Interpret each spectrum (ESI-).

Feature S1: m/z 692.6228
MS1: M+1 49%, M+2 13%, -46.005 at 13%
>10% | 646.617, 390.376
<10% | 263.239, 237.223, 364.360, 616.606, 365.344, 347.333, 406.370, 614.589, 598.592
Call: Ion formula C43H82NO5-; adduct and structure open. Likely class: Sphingolipids. tR 14.0 min. Energy setting: 25.
Assigned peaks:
646.617: C42H80NO3- (loss of CH2O2)
616.606: C41H78NO2- (loss of C2H4O3)
406.370: C26H48NO2-
390.376: C26H48NO-
365.344: C24H45O2-
364.360: C24H46NO-
347.333: C24H43O-
263.239: C18H31O-
237.223: C16H29O-

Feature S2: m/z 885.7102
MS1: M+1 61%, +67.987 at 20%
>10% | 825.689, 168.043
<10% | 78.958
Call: sphingomyelin; SM 44:2;O2; C49H97N2O6P; [M+HCOO]-. tR 14.0 min. Energy setting: 25.
Assigned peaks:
825.689: C48H94N2O6P- (loss of C2H4O2)
168.043: C4H11NO4P-

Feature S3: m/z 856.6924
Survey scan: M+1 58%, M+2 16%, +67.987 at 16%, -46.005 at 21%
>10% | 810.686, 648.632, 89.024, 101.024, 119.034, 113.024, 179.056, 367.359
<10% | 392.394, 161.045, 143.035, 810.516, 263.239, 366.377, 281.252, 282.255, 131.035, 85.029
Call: Ion formula C49H94NO10-; adduct and structure open. tR 14.0 min. Energy setting: 25.
Assigned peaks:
810.686: C48H92NO8- (loss of CH2O2)
648.632: C42H82NO3-
367.359: C24H47O2-
263.239: C18H31O-
179.056: C6H11O6-
161.045: C6H9O5-
143.035: C6H7O4-
119.034: C4H7O4-

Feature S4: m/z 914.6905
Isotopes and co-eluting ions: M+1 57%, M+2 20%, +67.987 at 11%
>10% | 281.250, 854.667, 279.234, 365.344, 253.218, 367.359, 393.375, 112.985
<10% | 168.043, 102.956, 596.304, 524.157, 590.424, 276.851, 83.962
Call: PC 42:2, C50H96NO8P, [M+HCOO]-; phosphatidylcholine by its class-specific fragments. tR 14.0 min. Energy setting: 25.
Assigned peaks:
854.667: C49H93NO8P- (loss of C2H4O2)
393.375: C26H49O2-
367.359: C24H47O2-
365.344: C24H45O2-
281.250: C18H33O2-
279.234: C18H31O2-
253.218: C16H29O2-
168.043: C4H11NO4P-

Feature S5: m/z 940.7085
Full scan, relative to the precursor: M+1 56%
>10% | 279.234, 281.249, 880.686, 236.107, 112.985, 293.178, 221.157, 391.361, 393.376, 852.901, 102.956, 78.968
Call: PC 44:3, C52H98NO8P, [M+HCOO]-; phosphatidylcholine by its class-specific fragments. Sum composition; the individual chains are not resolved. tR 14.0 min. Energy setting: 25.
Assigned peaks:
880.686: C51H95NO8P- (loss of C2H4O2)
393.376: C26H49O2-
281.249: C18H33O2-
279.234: C18H31O2-
236.107: C9H19NO4P-

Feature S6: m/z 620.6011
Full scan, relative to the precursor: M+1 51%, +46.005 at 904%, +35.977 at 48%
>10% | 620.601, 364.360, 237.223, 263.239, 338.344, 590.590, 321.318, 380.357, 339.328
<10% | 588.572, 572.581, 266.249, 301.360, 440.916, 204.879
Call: Tentative: Cer 40:1;O2 (C40H79NO3, [M-H]-). Compound class: ceramide. tR 14.1 min. Energy setting: 25.
Assigned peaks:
620.601: precursor
590.590: C39H76NO2- (loss of CH2O)
572.581: C39H74NO- (loss of CH4O2)
364.360: C24H46NO-
339.328: C22H43O2-
338.344: C22H44NO-
263.239: C18H31O-
237.223: C16H29O-

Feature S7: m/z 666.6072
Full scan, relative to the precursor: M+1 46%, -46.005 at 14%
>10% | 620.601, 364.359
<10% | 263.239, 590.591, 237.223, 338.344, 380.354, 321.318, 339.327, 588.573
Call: Ion formula C41H80NO5-; adduct and structure open. Likely class: Sphingolipids. tR 14.1 min. Energy setting: 25.
Assigned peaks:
620.601: C40H78NO3- (loss of CH2O2)
590.591: C39H76NO2- (loss of C2H4O3)
380.354: C24H46NO2-
364.359: C24H46NO-
338.344: C22H44NO-
321.318: C22H41O-
263.239: C18H31O-
237.223: C16H29O-

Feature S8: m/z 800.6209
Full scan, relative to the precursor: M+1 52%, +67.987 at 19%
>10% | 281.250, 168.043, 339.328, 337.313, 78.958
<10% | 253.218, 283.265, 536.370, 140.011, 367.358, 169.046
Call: Head-group and chain ions give phosphatidylethanolamine: PE 18:1_22:0, C45H88NO8P, [M-H]-. Chain lengths come from the fragments; sn-positions and double-bond positions are open. tR 14.1 min. Energy setting: 25.
Assigned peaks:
339.328: C22H43O2-
337.313: C22H41O2-
283.265: C18H35O2-
281.250: C18H33O2-
253.218: C16H29O2-
168.043: C4H11NO4P-

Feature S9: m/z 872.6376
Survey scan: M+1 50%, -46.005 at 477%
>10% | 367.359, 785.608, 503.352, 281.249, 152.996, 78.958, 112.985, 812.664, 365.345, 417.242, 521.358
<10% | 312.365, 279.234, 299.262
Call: Unknown. tR 14.1 min. Energy setting: 25.

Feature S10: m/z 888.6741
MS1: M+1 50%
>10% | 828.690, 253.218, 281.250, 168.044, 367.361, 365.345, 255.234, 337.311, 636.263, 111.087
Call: Likely formula C48H94NO8P ([M+HCOO]-, ion C49H95NO10P-). Likely class: Glycerophospholipids. tR 14.1 min. Energy setting: 25.
Assigned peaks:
281.250: C18H33O2-
255.234: C16H31O2-
253.218: C16H29O2-
168.044: C4H11NO4P-

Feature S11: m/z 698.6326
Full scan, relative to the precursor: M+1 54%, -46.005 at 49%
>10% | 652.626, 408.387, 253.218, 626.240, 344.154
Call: Ion formula C42H84NO6-; adduct and structure open. Likely class: Sphingolipids. tR 14.1 min. Energy setting: 25.
Assigned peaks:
652.626: C41H82NO4- (loss of CH2O2)
253.218: C16H29O2-

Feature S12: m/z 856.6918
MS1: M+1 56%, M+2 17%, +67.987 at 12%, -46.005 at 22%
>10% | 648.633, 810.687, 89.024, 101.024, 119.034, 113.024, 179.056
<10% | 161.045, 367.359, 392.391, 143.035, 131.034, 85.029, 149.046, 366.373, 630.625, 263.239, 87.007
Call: Ion formula C49H94NO10-; adduct and structure open. tR 14.1 min. Energy setting: 25.
Assigned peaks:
810.687: C48H92NO8- (loss of CH2O2)
648.633: C42H82NO3-
392.391: C26H50NO-
367.359: C24H47O2-
179.056: C6H11O6-
161.045: C6H9O5-
143.035: C6H7O4-
119.034: C4H7O4-
113.024: C5H5O3-

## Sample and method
Source: Homo sapiens
Mass spectrometer: ABI Sciex 6600 TripleTOF
Preparation in this study: Cells washed with PBS, extracted with cold methanol/acetonitrile (1:1), dried, redissolved in acetonitrile/water; HILIC (BEH Amide) with ammonium acetate/hydroxide and acetonitrile gradient; AB Sciex 6600 TripleTOF, positive and negative modes.
Strain: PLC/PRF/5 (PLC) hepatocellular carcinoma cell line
Genotype: wild type
Material: Cultured cells
Sample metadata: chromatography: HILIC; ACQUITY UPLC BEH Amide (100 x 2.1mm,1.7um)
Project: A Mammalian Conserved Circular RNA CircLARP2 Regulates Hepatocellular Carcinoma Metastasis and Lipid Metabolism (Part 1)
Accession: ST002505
